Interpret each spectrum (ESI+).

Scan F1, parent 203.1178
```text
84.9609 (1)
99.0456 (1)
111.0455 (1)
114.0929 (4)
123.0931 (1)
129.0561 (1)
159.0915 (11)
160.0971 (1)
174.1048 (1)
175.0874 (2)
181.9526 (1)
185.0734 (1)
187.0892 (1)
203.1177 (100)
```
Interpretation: Best ion formula, uncertain: C12H15N2O+. Estimated probability 0.75. Retention 1.1 min.
Assigned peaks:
- 114.0929 C6H12NO+ loss of C6H3N
- 123.0931 C7H11N2+ loss of C5H4O
- 159.0915 C10H11N2+ loss of C2H4O
- 175.0874 C10H11N2O+ loss of C2H4
- 187.0892 C11H11N2O+ loss of CH4
- 203.1177 C12H15N2O+ (precursor)

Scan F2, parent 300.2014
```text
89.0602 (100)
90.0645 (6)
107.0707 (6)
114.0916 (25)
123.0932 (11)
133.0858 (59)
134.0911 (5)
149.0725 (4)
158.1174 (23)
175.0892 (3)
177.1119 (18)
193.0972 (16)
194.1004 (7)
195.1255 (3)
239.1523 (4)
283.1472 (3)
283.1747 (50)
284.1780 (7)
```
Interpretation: Composition C12H30NO7+; not identified further. Estimated probability 1.00. Retention 1.5 min.
Assigned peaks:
- 89.0602 C4H9O2+
- 107.0707 C4H11O3+ loss of C8H19NO4
- 133.0858 C6H13O3+ loss of C6H17NO4
- 158.1174 C8H16NO2+ loss of C4H14O5
- 283.1747 C12H27O7+ loss of NH3

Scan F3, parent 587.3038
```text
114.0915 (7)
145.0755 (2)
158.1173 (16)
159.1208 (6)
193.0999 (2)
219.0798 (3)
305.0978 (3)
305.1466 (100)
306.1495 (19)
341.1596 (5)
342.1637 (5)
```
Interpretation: Likely formula C14H22N2O4 ([2M+Na]+, ion C28H44N4NaO8+). Likely class: Benzene and substituted derivatives. Another ion of the same compound would help confirm this. Estimated probability 0.92. Retention 1.8 min.
Assigned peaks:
- 114.0915 C6H12NO+
- 158.1173 C8H16NO2+

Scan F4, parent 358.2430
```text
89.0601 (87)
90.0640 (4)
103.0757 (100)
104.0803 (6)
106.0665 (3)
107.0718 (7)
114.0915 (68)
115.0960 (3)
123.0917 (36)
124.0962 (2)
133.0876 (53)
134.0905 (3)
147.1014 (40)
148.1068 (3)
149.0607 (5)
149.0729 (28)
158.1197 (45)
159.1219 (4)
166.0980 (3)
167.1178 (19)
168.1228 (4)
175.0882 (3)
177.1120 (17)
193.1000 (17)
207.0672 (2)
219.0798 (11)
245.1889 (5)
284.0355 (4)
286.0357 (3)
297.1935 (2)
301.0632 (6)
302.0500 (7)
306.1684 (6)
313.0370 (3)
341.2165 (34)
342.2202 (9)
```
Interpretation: Composition C15H36NO8+; not identified further. Estimated probability 0.99. Retention 2.3 min.
Assigned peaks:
- 89.0601 C4H9O2+
- 103.0757 C5H11O2+
- 107.0718 C4H11O3+
- 133.0876 C6H13O3+
- 147.1014 C7H15O3+
- 149.0607 C9H9O2+
- 158.1197 C8H16NO2+
- 177.1120 C8H17O4+ loss of C7H19NO4
- 341.2165 C15H33O8+ loss of NH3

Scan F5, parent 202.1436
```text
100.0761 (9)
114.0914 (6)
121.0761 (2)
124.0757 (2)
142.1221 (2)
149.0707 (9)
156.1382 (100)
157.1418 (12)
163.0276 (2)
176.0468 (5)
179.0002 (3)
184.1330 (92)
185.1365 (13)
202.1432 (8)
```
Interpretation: Likely formula C10H19NO3 ([M+H]+, ion C10H20NO3+). Estimated probability 0.97. Retention 2.6 min.
Assigned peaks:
- 100.0761 C5H10NO+ loss of C5H10O2
- 114.0914 C6H12NO+ loss of C4H8O2
- 156.1382 C9H18NO+ loss of CH2O2
- 184.1330 C10H18NO2+ loss of H2O
- 202.1432 C10H20NO3+ (precursor)
Possible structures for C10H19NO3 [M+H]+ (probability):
- 5-oxo-5-(pentylamino)pentanoic acid, CCCCCNC(=O)CCCC(=O)O (0.07)
- 5-(3-methylbutylamino)-5-oxopentanoic acid, CC(C)CCNC(=O)CCCC(=O)O (0.04)
- not listed (0.89)

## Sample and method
Species: Homo sapiens
Acquired on: Q Exactive
Study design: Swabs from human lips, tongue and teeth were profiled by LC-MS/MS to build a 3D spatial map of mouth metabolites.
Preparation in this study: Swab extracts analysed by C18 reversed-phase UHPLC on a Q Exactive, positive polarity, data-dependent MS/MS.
Material: mouth swab
Method: C18 RP-UHPLC, Q Exactive, positive mode
Title: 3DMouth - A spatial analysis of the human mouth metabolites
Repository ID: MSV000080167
